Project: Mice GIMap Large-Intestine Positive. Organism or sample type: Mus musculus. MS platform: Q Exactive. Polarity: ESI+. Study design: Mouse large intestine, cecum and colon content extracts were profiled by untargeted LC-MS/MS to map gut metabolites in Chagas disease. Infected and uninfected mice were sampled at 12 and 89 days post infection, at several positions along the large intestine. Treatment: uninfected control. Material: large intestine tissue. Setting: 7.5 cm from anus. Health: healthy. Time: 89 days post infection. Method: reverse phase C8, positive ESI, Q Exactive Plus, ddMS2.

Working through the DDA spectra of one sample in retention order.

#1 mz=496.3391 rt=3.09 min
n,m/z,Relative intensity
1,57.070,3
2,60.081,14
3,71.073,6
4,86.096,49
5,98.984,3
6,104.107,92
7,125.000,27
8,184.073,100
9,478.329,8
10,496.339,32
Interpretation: Fragments are those of a lysophosphatidylcholine. Mass fits LPC 16:0, C24H50NO7P, as [M+H]+.
Assigned peaks: 496.339: C24H51NO7P+ precursor | 478.329: C24H49NO6P+ | 184.073: C5H15NO4P+ | 125.000: C2H6O4P+ | 104.107: C5H14NO+ | 86.096: C5H12N+ | 60.081: C3H10N+

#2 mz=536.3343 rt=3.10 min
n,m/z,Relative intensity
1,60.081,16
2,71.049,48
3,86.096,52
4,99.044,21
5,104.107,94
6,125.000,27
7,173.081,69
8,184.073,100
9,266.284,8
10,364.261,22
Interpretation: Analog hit: LPC 18:1 | [M]+ | delta +13.9793 | +O -H2. That gives C26H51NO8P+. The link is tentative.
Assigned peaks: 184.073: C5H15NO4P+ | 125.000: C2H6O4P+ | 104.107: C5H14NO+ | 99.044: C5H7O2+ | 86.096: C5H12N+ | 71.049: C4H7O+ | 60.081: C3H10N+

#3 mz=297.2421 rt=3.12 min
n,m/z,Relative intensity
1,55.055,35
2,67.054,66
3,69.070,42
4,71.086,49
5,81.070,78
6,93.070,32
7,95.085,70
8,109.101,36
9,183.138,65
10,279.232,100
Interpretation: Composition C18H33O3+; not identified further. (p = 1.00).
Assigned peaks: 279.232: C18H31O2+ | 183.138: C11H19O2+ | 109.101: C8H13+ | 95.085: C7H11+ | 93.070: C7H9+ | 81.070: C6H9+ | 71.086: C5H11+ | 69.070: C5H9+ | 67.054: C5H7+ | 55.055: C4H7+

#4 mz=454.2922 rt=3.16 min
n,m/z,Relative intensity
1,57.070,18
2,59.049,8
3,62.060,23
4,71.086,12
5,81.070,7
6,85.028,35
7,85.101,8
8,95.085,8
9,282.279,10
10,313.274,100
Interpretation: Lipid: LPE 16:0 (C21H44NO7P, [M+H]+).
Assigned peaks: 313.274: C19H37O3+ | 282.279: C18H36NO+ | 95.085: C7H11+ | 85.101: C6H13+ | 85.028: C4H5O2+ | 81.070: C6H9+ | 71.086: C5H11+ | 62.060: C2H8NO+ | 59.049: C3H7O+ | 57.070: C4H9+

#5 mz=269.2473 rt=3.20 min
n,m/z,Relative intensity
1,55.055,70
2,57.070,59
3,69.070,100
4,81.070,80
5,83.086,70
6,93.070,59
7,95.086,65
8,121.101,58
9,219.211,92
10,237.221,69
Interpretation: Composition C17H33O2+; not identified further. (p = 1.00).
Structure candidates for C17H34O3 [M+H-H2O]+, most likely first: methyl 7-hydroxyhexadecanoate, CCCCCCCCCC(O)CCCCCC(=O)OC: 7% | methyl 10-hydroxyhexadecanoate, CCCCCCC(O)CCCCCCCCC(=O)OC: 7% | methyl 8-hydroxyhexadecanoate, CCCCCCCCC(O)CCCCCCC(=O)OC: 6% | methyl 6-hydroxyhexadecanoate, CCCCCCCCCCC(O)CCCCC(=O)OC: 5% | methyl 9-hydroxyhexadecanoate, CCCCCCCC(O)CCCCCCCC(=O)OC: 3% | not listed: 72%
Assigned peaks: 237.221: C16H29O+ | 219.211: C16H27+ | 121.101: C9H13+ | 95.086: C7H11+ | 93.070: C7H9+ | 83.086: C6H11+ | 81.070: C6H9+ | 69.070: C5H9+ | 57.070: C4H9+ | 55.055: C4H7+

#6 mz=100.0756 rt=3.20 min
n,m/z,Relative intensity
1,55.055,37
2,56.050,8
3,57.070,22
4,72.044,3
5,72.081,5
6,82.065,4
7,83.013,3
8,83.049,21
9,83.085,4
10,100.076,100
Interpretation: Composition C5H10NO+; not identified further. (p = 1.00).
Assigned peaks: 100.076: C5H10NO+ precursor | 83.049: C5H7O+ | 82.065: C5H8N+ | 72.081: C4H10N+ | 72.044: C3H6NO+ | 57.070: C4H9+ | 56.050: C3H6N+ | 55.055: C4H7+

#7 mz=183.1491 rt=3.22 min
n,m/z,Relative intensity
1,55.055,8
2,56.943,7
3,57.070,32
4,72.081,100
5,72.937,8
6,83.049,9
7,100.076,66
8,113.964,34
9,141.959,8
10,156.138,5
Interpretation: Composition C10H19N2O+; not identified further. (p = 1.00).
Assigned peaks: 156.138: C9H18NO+ | 100.076: C5H10NO+ | 83.049: C5H7O+ | 72.081: C4H10N+ | 57.070: C4H9+ | 55.055: C4H7+

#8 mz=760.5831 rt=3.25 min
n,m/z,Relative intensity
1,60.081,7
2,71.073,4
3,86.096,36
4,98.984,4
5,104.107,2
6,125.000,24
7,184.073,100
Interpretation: PC 34:1, C42H82NO8P, [M+H]+; phosphatidylcholine by its class-specific fragments.
Assigned peaks: 184.073: C5H15NO4P+ | 125.000: C2H6O4P+ | 98.984: H4O4P+ | 86.096: C5H12N+ | 60.081: C3H10N+

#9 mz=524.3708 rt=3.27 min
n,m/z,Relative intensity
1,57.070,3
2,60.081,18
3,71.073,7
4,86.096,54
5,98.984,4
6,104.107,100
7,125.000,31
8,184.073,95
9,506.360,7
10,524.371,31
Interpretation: Lipid: LPC 18:0 (C26H54NO7P, [M+H]+).
Assigned peaks: 524.371: C26H55NO7P+ precursor | 506.360: C26H53NO6P+ | 184.073: C5H15NO4P+ | 125.000: C2H6O4P+ | 104.107: C5H14NO+ | 86.096: C5H12N+ | 60.081: C3H10N+

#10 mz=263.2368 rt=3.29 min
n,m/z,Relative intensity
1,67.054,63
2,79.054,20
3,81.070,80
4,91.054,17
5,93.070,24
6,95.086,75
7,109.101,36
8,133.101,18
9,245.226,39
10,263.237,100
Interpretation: Composition C18H31O+; not identified further. Likely class: Fatty Acyls. (p = 1.00).
Assigned peaks: 263.237: C18H31O+ precursor | 245.226: C18H29+ | 133.101: C10H13+ | 109.101: C8H13+ | 95.086: C7H11+ | 93.070: C7H9+ | 91.054: C7H7+ | 81.070: C6H9+ | 79.054: C6H7+ | 67.054: C5H7+

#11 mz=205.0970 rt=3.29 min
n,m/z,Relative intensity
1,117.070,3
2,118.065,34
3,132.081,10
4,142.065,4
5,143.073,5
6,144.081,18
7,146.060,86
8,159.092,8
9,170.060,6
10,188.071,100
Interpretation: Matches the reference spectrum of Tryptophan. Formula C11H12N2O2, ion [M+H]+, structure NC(Cc1c[nH]c2ccccc12)C(=O)O.
Assigned peaks: 188.071: C11H10NO2+ | 170.060: C11H8NO+ | 159.092: C10H11N2+ tryptophan immonium | 146.060: C9H8NO+ | 144.081: C10H10N+ | 142.065: C10H8N+ | 132.081: C9H10N+ (piece *Cc1c[nH]c2ccccc12) | 118.065: C8H8N+ (piece *c1c[nH]c2ccccc12) | 117.070: C9H9+

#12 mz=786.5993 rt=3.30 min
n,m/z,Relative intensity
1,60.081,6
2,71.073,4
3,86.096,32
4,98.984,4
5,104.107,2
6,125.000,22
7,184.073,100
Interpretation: PC 36:2, C44H84NO8P, [M+H]+; phosphatidylcholine by its class-specific fragments.
Assigned peaks: 184.073: C5H15NO4P+ | 125.000: C2H6O4P+ | 98.984: H4O4P+ | 86.096: C5H12N+ | 60.081: C3H10N+
